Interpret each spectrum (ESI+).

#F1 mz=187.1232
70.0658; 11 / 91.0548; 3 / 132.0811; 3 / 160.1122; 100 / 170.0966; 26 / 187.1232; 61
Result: Ion formula C12H15N2+; adduct and structure open. Retention time: 1.5 min.
Peak formulas, by exact mass: 70.0658 C4H8N+ (loss of C8H7N); 160.1122 C11H14N+ (loss of HCN); 170.0966 C12H12N+ (loss of NH3); 187.1232 C12H15N2+ (precursor)

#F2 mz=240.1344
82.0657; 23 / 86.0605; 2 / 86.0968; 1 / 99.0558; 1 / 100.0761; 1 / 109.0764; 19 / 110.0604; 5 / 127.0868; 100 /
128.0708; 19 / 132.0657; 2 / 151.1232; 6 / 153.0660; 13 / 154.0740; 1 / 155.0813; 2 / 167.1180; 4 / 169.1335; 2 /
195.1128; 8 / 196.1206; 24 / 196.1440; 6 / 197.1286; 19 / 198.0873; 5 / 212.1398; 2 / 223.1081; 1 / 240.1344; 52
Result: Ion formula probably C11H18N3O3+. Retention time: 1.3 min.
Peak formulas, by exact mass: 82.0657 C5H8N+ (loss of C6H10N2O3); 109.0764 C6H9N2+ (loss of C5H9NO3); 110.0604 C6H8NO+ (loss of C5H10N2O2); 127.0868 C6H11N2O+ (loss of C5H7NO2); 128.0708 C6H10NO2+ (loss of C5H8N2O); 151.1232 C9H15N2+ (loss of C2H3NO3); 153.0660 C7H9N2O2+ (loss of C4H9NO); 195.1128 C10H15N2O2+ (loss of CH3NO); 196.1206 C10H16N2O2+•; 196.1440 C10H18N3O+ (loss of CO2); 197.1286 C10H17N2O2+ (loss of HNCO); 198.0873 C8H12N3O3+ (loss of C3H6); 240.1344 C11H18N3O3+ (precursor)

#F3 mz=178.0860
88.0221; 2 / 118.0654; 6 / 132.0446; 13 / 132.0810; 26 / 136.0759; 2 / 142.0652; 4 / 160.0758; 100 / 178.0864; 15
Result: C10H12NO2+; most likely C10H11NO2 as [M+H]+. No structure assigned. Retention time: 1.6 min.
Peak formulas, by exact mass: 118.0654 C8H8N+ (loss of C2H4O2); 132.0446 C8H6NO+ (loss of C2H6O); 132.0810 C9H10N+ (loss of CH2O2); 142.0652 C10H8N+ (loss of 2 H2O); 160.0758 C10H10NO+ (loss of H2O); 178.0864 C10H12NO2+ (precursor)
Possible structures for C10H11NO2 [M+H]+ (probability): 3-(2-hydroxyethyl)-1,3-dihydroindol-2-one, O=C1Nc2ccccc2C1CCO (0.09); 3-hydroxy-1,3,4,5-tetrahydro-1-benzazepin-2-one, O=C1Nc2ccccc2CCC1O (0.08); 3a-Hydroxyfuroindoline, OC12CCOC1Nc1ccccc12 (0.04); CC1c2ccccc2NC(=O)C1O (in silico) (0.03); not listed (0.76)

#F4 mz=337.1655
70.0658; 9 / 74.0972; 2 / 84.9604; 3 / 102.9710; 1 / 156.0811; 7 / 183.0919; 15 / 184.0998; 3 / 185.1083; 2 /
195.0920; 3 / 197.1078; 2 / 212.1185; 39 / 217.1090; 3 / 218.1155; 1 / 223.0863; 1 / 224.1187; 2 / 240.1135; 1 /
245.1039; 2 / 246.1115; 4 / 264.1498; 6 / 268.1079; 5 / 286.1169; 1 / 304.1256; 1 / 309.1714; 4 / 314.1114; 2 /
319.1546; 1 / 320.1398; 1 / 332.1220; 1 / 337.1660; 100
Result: C19H21N4O2+; most likely C19H20N4O2 as [M+H]+. No structure assigned. Retention time: 1.6 min.
Peak formulas, by exact mass: 70.0658 C4H8N+; 74.0972 C4H12N+; 156.0811 C11H10N+ (loss of C8H11N3O2); 183.0919 C12H11N2+ (loss of C7H10N2O2); 185.1083 C12H13N2+ (loss of C7H8N2O2); 195.0920 C13H11N2+ (loss of C6H10N2O2); 197.1078 C13H13N2+ (loss of C6H8N2O2); 212.1185 C13H14N3+ (loss of C6H7NO2); 217.1090 C11H13N4O+ (loss of C8H8O); 224.1187 C14H14N3+ (loss of C5H7NO2); 245.1039 C12H13N4O2+ (loss of C7H8); 246.1115 C12H14N4O2+•; 264.1498 C17H18N3+ (loss of C2H3NO2); 268.1079 C15H14N3O2+ (loss of C4H7N); 309.1714 C18H21N4O+ (loss of CO); 337.1660 C19H21N4O2+ (precursor)
Possible structures for C19H20N4O2 [M+H]+ (probability): O=C1C2Cc3[nH]cnc3C(Cc3ccccc3)N2C(=O)C2CCCN12 (in silico) (0.11); O=C1NC(Cc2ncn3c2CCc2ccccc2-3)C(=O)N2CCCC12 (in silico) (0.04); not listed (0.85)

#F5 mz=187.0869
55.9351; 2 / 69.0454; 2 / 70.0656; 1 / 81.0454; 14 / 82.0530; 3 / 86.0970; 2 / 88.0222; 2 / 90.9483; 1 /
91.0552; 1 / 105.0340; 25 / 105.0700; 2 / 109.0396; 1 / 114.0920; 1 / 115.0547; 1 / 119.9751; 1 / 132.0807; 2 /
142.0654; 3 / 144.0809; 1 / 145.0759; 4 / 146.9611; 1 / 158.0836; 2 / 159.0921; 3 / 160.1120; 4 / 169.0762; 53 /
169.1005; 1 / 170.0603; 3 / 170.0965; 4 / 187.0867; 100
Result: C11H11N2O+; most likely C11H10N2O as [M+H]+. No structure assigned. Retention time: 1.4 min.
Peak formulas, by exact mass: 81.0454 C4H5N2+ (loss of C7H6O); 105.0340 C7H5O+ (loss of C4H6N2); 132.0807 C9H10N+ (loss of C2HNO); 142.0654 C10H8N+ (loss of CH3NO); 145.0759 C9H9N2+ (loss of C2H2O); 159.0921 C10H11N2+ (loss of CO); 169.0762 C11H9N2+ (loss of H2O); 170.0603 C11H8NO+ (loss of NH3); 187.0867 C11H11N2O+ (precursor)
Possible structures for C11H10N2O [M+H]+ (probability): 2-(1H-imidazol-5-yl)-1-phenylethanone, O=C(Cc1cnc[nH]1)c1ccccc1 (0.25); not listed (0.75)

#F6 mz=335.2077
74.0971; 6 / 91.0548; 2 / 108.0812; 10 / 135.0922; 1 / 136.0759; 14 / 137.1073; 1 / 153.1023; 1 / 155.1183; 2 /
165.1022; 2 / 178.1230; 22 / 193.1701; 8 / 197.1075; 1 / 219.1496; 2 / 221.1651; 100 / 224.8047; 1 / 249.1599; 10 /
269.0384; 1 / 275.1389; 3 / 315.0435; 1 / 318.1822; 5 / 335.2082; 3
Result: Ion formula probably C17H27N4O3+. Retention time: 1.5 min.
Peak formulas, by exact mass: 74.0971 C4H12N+; 108.0812 C7H10N+; 136.0759 C8H10NO+ (loss of C9H17N3O2); 178.1230 C11H16NO+ (loss of C6H11N3O2); 193.1701 C12H21N2+ (loss of C5H6N2O3); 221.1651 C13H21N2O+ (loss of C4H6N2O2); 249.1599 C14H21N2O2+ (loss of C3H6N2O); 318.1822 C17H24N3O3+ (loss of NH3); 335.2082 C17H27N4O3+ (precursor)

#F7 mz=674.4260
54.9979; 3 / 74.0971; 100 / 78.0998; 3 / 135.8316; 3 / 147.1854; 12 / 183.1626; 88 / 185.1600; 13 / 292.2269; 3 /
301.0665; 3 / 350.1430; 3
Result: Unassigned. Retention time: 1.5 min.

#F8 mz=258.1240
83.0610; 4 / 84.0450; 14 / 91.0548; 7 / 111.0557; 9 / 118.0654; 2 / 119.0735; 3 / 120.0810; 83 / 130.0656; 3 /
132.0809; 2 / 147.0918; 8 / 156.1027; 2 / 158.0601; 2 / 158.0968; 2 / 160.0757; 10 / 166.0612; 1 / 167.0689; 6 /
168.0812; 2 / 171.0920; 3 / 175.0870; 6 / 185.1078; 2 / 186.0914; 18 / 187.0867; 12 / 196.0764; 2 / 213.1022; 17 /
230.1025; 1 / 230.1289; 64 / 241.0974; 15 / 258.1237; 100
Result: Ion formula C14H16N3O2+; adduct and structure open. Likely class: Carboxylic acids and derivatives. Retention time: 1.3 min.
Peak formulas, by exact mass: 83.0610 C4H7N2+ (loss of C10H9NO2); 84.0450 C4H6NO+ (loss of C10H10N2O); 91.0548 C7H7+ (loss of C7H9N3O2); 111.0557 C5H7N2O+ (loss of C9H9NO); 120.0810 C8H10N+ (loss of C6H6N2O2); 147.0918 C9H11N2+ (loss of C5H5NO2); 160.0757 C10H10NO+ (loss of C4H6N2O); 175.0870 C10H11N2O+ (loss of C4H5NO); 186.0914 C12H12NO+ (loss of C2H4N2O); 187.0867 C11H11N2O+ (loss of C3H5NO); 213.1022 C13H13N2O+ (loss of CH3NO); 230.1289 C13H16N3O+ (loss of CO); 241.0974 C14H13N2O2+ (loss of NH3); 258.1237 C14H16N3O2+ (precursor)

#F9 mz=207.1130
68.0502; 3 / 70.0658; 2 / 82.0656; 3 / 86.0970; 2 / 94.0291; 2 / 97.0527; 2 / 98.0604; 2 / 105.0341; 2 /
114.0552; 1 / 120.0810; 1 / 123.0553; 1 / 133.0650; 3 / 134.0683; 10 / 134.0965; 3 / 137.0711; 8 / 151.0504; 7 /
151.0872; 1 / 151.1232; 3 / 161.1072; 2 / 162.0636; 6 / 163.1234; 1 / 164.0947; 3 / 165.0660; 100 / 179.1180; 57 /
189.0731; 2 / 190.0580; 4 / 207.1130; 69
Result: Ion formula C11H15N2O2+; adduct and structure open. Retention time: 1.3 min.
Peak formulas, by exact mass: 137.0711 C7H9N2O+ (loss of C4H6O); 151.0504 C7H7N2O2+ (loss of C4H8); 165.0660 C8H9N2O2+ (loss of C3H6); 179.1180 C10H15N2O+ (loss of CO); 207.1130 C11H15N2O2+ (precursor)

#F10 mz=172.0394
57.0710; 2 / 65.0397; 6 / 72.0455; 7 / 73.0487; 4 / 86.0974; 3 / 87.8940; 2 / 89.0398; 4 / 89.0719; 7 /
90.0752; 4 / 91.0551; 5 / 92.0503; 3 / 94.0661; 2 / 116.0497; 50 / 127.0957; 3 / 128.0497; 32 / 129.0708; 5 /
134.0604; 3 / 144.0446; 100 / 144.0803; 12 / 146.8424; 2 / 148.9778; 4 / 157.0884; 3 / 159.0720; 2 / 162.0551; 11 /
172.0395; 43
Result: Ion formula C10H6NO2+; adduct and structure open. Retention time: 1.5 min.
Peak formulas, by exact mass: 116.0497 C8H6N+ (loss of C2O2); 128.0497 C9H6N+ (loss of CO2); 144.0446 C9H6NO+ (loss of CO); 172.0395 C10H6NO2+ (precursor)

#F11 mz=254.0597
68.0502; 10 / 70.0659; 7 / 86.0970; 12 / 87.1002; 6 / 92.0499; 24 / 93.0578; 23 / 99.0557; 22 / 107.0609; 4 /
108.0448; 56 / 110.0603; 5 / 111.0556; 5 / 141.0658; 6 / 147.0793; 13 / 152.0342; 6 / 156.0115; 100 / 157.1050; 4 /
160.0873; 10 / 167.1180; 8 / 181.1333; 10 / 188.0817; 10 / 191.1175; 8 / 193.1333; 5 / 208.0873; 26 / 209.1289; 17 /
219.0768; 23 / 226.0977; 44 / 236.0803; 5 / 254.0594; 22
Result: C10H12N3O3S+; most likely C10H11N3O3S as [M+H]+. No structure assigned. Likely class: Benzene and substituted derivatives. Retention time: 1.3 min.
Peak formulas, by exact mass: 68.0502 C4H6N+ (loss of C6H6N2O3S); 70.0659 C4H8N+ (loss of C6H4N2O3S); 92.0499 C6H6N+ (loss of C4H6N2O3S); 93.0578 C6H7N+•; 99.0557 C4H7N2O+ (loss of C6H5NO2S); 108.0448 C6H6NO+ (loss of C4H6N2O2S); 110.0603 C6H8NO+ (loss of C4H4N2O2S); 111.0556 C5H7N2O+ (loss of C5H5NO2S); 141.0658 C6H9N2O2+ (loss of C4H3NOS); 147.0793 C8H9N3+•; 152.0342 C7H6NO3+ (loss of C3H6N2S); 156.0115 C6H6NO2S+ (loss of C4H6N2O); 160.0873 C9H10N3+ (loss of CH2O3S); 188.0817 C10H10N3O+ (loss of H2O2S); 254.0594 C10H12N3O3S+ (precursor)

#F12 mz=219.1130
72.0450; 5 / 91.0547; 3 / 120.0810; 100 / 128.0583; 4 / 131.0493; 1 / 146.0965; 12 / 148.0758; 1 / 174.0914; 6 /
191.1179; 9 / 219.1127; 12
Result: Ion formula C12H15N2O2+; adduct and structure open. Likely class: Carboxylic acids and derivatives. Retention time: 1.4 min.
Peak formulas, by exact mass: 72.0450 C3H6NO+ (loss of C9H9NO); 120.0810 C8H10N+ (loss of C4H5NO2); 146.0965 C10H12N+ (loss of C2H3NO2); 174.0914 C11H12NO+ (loss of CH3NO); 191.1179 C11H15N2O+ (loss of CO); 219.1127 C12H15N2O2+ (precursor)
Possible structures for C12H14N2O2 [M+H]+ (probability): Cyclo(L-Phe-Ala), CC1NC(=O)C(Cc2ccccc2)NC1=O (0.46); not listed (0.54)

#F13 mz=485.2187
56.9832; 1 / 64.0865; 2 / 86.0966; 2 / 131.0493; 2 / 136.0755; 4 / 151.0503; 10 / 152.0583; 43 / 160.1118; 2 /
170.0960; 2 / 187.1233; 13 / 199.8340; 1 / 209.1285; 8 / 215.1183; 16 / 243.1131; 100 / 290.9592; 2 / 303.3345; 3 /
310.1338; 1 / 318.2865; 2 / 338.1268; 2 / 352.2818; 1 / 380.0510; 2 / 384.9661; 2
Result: Ion formula C28H29N4O4+; adduct and structure open. Retention time: 1.5 min.
Peak formulas, by exact mass: 151.0503 C7H7N2O2+; 152.0583 C7H8N2O2+•; 187.1233 C12H15N2+; 209.1285 C11H17N2O2+; 215.1183 C13H15N2O+; 243.1131 C14H15N2O2+

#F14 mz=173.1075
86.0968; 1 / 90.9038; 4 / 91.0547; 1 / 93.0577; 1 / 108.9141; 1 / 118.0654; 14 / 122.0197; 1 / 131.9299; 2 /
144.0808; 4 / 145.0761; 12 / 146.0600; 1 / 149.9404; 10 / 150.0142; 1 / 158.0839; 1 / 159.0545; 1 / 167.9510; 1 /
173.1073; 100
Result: Ion formula C11H13N2+; adduct and structure open. Retention time: 1.4 min.
Peak formulas, by exact mass: 91.0547 C7H7+ (loss of C4H6N2); 93.0577 C6H7N+•; 118.0654 C8H8N+ (loss of C3H5N); 144.0808 C10H10N+ (loss of CH3N); 145.0761 C9H9N2+ (loss of C2H4); 173.1073 C11H13N2+ (precursor)

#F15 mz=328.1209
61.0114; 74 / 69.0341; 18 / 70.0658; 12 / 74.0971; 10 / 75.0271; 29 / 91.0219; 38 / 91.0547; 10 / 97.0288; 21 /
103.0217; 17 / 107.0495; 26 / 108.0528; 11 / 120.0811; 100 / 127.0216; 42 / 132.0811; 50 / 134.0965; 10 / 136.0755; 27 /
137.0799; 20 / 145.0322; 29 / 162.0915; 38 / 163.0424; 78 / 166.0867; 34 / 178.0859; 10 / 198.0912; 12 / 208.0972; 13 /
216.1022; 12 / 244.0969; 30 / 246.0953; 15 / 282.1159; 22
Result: C15H22NO5S+; most likely C15H21NO5S as [M+H]+. No structure assigned. Likely class: Carboxylic acids and derivatives. Retention time: 1.2 min.
Peak formulas, by exact mass: 61.0114 C2H5S+; 69.0341 C4H5O+; 70.0658 C4H8N+; 74.0971 C4H12N+; 75.0271 C3H7S+; 91.0219 C3H7OS+; 91.0547 C7H7+; 97.0288 C5H5O2+; 103.0217 C4H7OS+; 107.0495 C7H7O+; 120.0811 C8H10N+; 127.0216 C6H7OS+; 132.0811 C9H10N+ (loss of C6H12O5S); 134.0965 C9H12N+ (loss of C6H10O5S); 136.0755 C8H10NO+ (loss of C7H12O4S); 145.0322 C6H9O2S+ (loss of C9H13NO3); 162.0915 C10H12NO+ (loss of C5H10O4S); 163.0424 C6H11O3S+ (loss of C9H11NO2); 166.0867 C9H12NO2+ (loss of C6H10O3S); 178.0859 C10H12NO2+ (loss of C5H10O3S); 198.0912 C13H12NO+ (loss of C2H10O4S); 208.0972 C11H14NO3+ (loss of C4H8O2S); 216.1022 C13H14NO2+ (loss of C2H8O3S); 244.0969 C14H14NO3+ (loss of CH8O2S); 246.0953 C14H16NOS+ (loss of CH6O4); 282.1159 C14H20NO3S+ (loss of CH2O2)

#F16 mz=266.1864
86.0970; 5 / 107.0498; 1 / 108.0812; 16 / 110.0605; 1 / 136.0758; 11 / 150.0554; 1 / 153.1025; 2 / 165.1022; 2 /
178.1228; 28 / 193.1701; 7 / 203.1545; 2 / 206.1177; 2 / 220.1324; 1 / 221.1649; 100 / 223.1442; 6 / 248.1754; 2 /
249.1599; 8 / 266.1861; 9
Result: Ion formula probably C14H24N3O2+. Retention time: 1.4 min.
Peak formulas, by exact mass: 86.0970 C5H12N+ (loss of C9H12N2O2); 108.0812 C7H10N+ (loss of C7H14N2O2); 136.0758 C8H10NO+ (loss of C6H14N2O); 178.1228 C11H16NO+ (loss of C3H8N2O); 193.1701 C12H21N2+ (loss of C2H3NO2); 221.1649 C13H21N2O+ (loss of CH3NO); 223.1442 C12H19N2O2+ (loss of C2H5N); 249.1599 C14H21N2O2+ (loss of NH3); 266.1861 C14H24N3O2+ (precursor)

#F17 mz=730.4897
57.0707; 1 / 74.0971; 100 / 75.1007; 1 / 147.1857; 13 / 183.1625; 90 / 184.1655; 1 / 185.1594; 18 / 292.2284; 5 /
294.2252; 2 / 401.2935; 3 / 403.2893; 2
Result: Unknown. Retention time: 1.5 min.

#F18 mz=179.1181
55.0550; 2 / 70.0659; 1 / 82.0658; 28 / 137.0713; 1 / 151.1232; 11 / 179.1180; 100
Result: Ion formula C10H15N2O+; adduct and structure open. Retention time: 1.4 min.
Peak formulas, by exact mass: 55.0550 C4H7+ (loss of C6H8N2O); 82.0658 C5H8N+ (loss of C5H7NO); 151.1232 C9H15N2+ (loss of CO); 179.1180 C10H15N2O+ (precursor)

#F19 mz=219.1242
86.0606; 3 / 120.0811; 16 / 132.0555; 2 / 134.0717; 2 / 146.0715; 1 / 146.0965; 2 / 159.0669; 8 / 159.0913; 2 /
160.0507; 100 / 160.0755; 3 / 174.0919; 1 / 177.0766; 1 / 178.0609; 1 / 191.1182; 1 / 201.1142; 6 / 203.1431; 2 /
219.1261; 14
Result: Ion formula C11H15N4O+; adduct and structure open. Retention time: 1.4 min.
Peak formulas, by exact mass: 120.0811 C8H10N+ (loss of C3H5N3O); 159.0669 C8H7N4+ (loss of C3H8O); 160.0507 C8H6N3O+ (loss of C3H9N); 201.1142 C11H13N4+ (loss of H2O); 219.1261 C11H15N4O+ (precursor)

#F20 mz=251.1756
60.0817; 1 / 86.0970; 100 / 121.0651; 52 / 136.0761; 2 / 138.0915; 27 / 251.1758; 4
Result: C14H23N2O2+; most likely C14H22N2O2 as [M+H]+. No structure assigned. Likely class: Carboxylic acids and derivatives. Retention time: 1.5 min.
Peak formulas, by exact mass: 86.0970 C5H12N+ (loss of C9H11NO2); 121.0651 C8H9O+ (loss of C6H14N2O); 138.0915 C8H12NO+ (loss of C6H11NO); 251.1758 C14H23N2O2+ (precursor)

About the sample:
Species: Bacillus subtilis
Study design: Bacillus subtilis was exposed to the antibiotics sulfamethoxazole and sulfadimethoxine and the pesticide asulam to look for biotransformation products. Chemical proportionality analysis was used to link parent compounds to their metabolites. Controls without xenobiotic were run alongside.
Sample: treatment: sulfadimethoxine
Project: ChemProp2-Xenobiotic Metabolism
Accession: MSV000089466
